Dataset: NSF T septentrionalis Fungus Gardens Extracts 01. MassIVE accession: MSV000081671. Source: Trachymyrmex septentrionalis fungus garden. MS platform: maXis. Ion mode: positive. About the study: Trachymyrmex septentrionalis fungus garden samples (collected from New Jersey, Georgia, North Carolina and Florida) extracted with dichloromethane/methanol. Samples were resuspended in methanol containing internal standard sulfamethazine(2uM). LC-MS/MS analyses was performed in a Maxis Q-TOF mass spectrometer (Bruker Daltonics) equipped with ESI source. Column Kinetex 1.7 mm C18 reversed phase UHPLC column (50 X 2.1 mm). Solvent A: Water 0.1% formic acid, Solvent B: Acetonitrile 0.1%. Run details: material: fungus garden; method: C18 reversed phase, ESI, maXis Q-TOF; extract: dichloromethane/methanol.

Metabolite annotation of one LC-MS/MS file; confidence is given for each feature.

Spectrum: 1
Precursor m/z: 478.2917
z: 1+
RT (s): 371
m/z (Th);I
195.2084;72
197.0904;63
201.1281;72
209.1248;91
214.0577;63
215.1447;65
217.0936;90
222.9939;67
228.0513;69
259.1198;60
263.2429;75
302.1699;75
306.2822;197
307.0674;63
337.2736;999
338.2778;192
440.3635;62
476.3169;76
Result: Lipid: LPE 18:2 (C23H44NO7P, [M+H]+).
Peaks: 337.2736: C21H37O3+; 201.1281: C14H17O+

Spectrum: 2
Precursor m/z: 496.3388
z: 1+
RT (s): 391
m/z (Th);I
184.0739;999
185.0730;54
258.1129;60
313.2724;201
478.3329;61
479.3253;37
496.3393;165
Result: Ion formula C24H51NO7P+; adduct and structure open. Class: Glycerophospholipids. Confidence 1.00.
Peaks: 496.3393: C24H51NO7P+ (precursor); 313.2724: C19H37O3+; 184.0739: C5H15NO4P+

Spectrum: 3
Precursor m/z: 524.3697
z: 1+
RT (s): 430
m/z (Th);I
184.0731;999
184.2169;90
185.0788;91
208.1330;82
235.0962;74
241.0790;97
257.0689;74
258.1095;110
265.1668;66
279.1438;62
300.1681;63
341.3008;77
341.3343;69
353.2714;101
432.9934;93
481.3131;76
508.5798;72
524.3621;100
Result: Ion formula C26H55NO7P+; adduct and structure open. Class: Glycerophospholipids. Confidence 0.98.
Peaks: 258.1095: C8H21NO6P+; 235.0962: C13H15O4+; 208.1330: C12H18NO2+; 184.0731: C5H15NO4P+

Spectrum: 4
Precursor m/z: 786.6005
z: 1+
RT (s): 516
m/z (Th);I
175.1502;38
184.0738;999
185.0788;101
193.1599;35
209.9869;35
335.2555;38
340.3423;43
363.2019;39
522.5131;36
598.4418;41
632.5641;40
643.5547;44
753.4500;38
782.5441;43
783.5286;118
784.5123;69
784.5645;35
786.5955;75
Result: [M+H]+ of PC 36:2, C44H84NO8P (rule-based lipid annotation). Only the total of carbons and double bonds is known.
Peaks: 786.5955: C44H85NO8P+ (precursor); 598.4418: C30H65NO8P+; 184.0738: C5H15NO4P+

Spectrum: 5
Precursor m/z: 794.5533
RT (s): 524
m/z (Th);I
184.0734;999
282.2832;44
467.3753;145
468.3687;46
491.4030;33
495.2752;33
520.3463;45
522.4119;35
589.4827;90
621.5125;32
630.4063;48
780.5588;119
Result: Unknown.

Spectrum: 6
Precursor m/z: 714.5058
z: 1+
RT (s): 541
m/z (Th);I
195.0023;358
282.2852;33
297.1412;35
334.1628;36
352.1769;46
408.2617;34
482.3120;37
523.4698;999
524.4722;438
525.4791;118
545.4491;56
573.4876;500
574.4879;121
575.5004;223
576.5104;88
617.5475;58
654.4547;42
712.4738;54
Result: Fragments are those of a phosphatidylethanolamine. Mass fits PE 34:3, C39H72NO8P, as [M+H]+.
Peaks: 575.5004: C37H67O4+; 573.4876: C37H65O4+; 523.4698: C33H63O4+

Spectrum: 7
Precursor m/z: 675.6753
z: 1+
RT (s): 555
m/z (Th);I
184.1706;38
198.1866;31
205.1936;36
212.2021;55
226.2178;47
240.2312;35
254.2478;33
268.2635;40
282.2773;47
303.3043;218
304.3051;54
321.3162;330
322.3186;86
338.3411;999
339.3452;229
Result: Ion formula C44H87N2O2+; adduct and structure open. Class: Fatty Acyls. Confidence 1.00.
Peaks: 338.3411: C22H44NO+; 321.3162: C22H41O+; 303.3043: C22H39+

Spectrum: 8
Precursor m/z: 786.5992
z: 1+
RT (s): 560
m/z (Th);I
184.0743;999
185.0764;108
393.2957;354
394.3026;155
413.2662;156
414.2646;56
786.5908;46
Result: [M+H]+ of PC 36:2, C44H84NO8P (rule-based lipid annotation). Only the total of carbons and double bonds is known.
Peaks: 786.5908: C44H85NO8P+ (precursor); 414.2646: C25H36NO4+; 413.2662: C19H42O7P+

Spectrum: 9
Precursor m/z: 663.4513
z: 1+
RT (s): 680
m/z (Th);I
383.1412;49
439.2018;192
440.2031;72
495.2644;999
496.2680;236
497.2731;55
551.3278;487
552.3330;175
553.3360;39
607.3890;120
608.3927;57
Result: [M+H]+ of Tris(2,4-di-tert-butylphenyl)phosphate (C42H63O4P); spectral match. CC(C)(C)c1ccc(OP(=O)(Oc2ccc(C(C)(C)C)cc2C(C)(C)C)Oc2ccc(C(C)(C)C)cc2C(C)(C)C)c(C(C)(C)C)c1. (Organic acids and derivatives > Organic phosphoric acids and derivatives).
Peaks: 607.3890: C38H56O4P+; 551.3278: C34H48O4P+; 495.2644: C30H40O4P+; 439.2018: C26H32O4P+; 383.1412: C22H24O4P+
